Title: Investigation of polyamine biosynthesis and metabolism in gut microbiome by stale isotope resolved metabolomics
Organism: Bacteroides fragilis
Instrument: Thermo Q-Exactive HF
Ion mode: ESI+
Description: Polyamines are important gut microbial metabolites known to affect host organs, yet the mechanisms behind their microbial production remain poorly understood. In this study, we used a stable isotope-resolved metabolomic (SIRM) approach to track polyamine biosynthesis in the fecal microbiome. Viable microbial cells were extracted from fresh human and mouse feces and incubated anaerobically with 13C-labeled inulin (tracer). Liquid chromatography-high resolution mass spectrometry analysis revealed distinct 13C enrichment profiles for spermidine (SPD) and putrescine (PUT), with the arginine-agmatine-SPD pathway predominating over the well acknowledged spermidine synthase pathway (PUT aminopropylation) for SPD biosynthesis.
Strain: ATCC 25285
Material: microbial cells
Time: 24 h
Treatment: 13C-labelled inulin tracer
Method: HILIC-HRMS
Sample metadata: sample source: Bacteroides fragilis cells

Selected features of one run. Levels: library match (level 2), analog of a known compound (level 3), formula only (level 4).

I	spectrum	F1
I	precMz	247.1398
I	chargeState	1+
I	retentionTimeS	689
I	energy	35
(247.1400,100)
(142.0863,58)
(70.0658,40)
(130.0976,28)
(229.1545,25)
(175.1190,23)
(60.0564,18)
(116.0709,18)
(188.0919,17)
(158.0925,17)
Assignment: Ion C9H19N4O4+, likely [M+H]+ of C9H18N4O4; structure open. Likely class: Carboxylic acids and derivatives.
Assigned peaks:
  70.0658 C4H8N+ (loss of C5H11N3O4)
  116.0709 C5H10NO2+ (loss of C4H9N3O2)
  130.0976 C5H12N3O+ (loss of C4H7NO3)
  142.0863 C7H12NO2+ (loss of C2H7N3O2)
  158.0925 C6H12N3O2+ (loss of C3H7NO2)
  175.1190 C6H15N4O2+ (loss of C3H4O2)
  188.0919 C8H14NO4+ (loss of CH5N3)
  247.1400 C9H19N4O4+ (precursor)

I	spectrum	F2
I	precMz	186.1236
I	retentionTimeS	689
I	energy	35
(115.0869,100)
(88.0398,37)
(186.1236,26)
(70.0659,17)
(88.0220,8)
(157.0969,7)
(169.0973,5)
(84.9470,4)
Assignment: Unknown.

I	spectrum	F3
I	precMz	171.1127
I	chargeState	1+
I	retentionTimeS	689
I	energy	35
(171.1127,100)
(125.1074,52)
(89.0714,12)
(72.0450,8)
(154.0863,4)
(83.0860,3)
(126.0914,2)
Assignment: Ion formula C8H15N2O2+; adduct and structure open.
Assigned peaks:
  72.0450 C3H6NO+ (loss of C5H9NO)
  83.0860 C6H11+ (loss of C2H4N2O2)
  89.0714 C3H9N2O+ (loss of C5H6O)
  125.1074 C7H13N2+ (loss of CH2O2)
  126.0914 C7H12NO+ (loss of CH3NO)
  154.0863 C8H12NO2+ (loss of NH3)
  171.1127 C8H15N2O2+ (precursor)

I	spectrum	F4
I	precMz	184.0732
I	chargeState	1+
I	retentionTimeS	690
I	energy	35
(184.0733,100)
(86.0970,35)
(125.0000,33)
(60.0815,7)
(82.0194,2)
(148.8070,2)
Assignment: [M]+ of C5H15NO4P: Phosphocholine, C[N+](C)(C)CCOP(=O)([O-])O.
Ranked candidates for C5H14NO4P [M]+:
  Phosphocholine, C[N+](C)(C)CCOP(=O)([O-])O, p=0.96
  not listed, p=0.04
Assigned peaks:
  60.0815 C3H10N+ protonated trimethylamine
  86.0970 C5H12N+ (loss of H3PO4)
  125.0000 C2H6O4P+ (loss of C3H9N)
  184.0733 C5H15NO4P+ (precursor)

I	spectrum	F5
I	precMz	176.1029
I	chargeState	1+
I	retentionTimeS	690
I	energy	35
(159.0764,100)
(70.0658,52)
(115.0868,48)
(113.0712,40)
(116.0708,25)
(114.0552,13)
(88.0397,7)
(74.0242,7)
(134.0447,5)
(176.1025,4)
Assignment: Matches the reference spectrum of Citrulline. Formula C6H13N3O3, ion [M+H]+, structure NC(=O)NCCCC(N)C(=O)O.
Assigned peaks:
  70.0658 C4H8N+ (loss of C2H6N2O3)
  113.0712 C5H9N2O+ (loss of CH5NO2)
  114.0552 C5H8NO2+ (loss of CH6N2O)
  115.0868 C5H11N2O+ (loss of CH3NO2)
  116.0708 C5H10NO2+ (*CCCC(N)C(=O)O)
  159.0764 C6H11N2O3+ (loss of NH3)
  176.1025 C6H14N3O3+ (precursor)
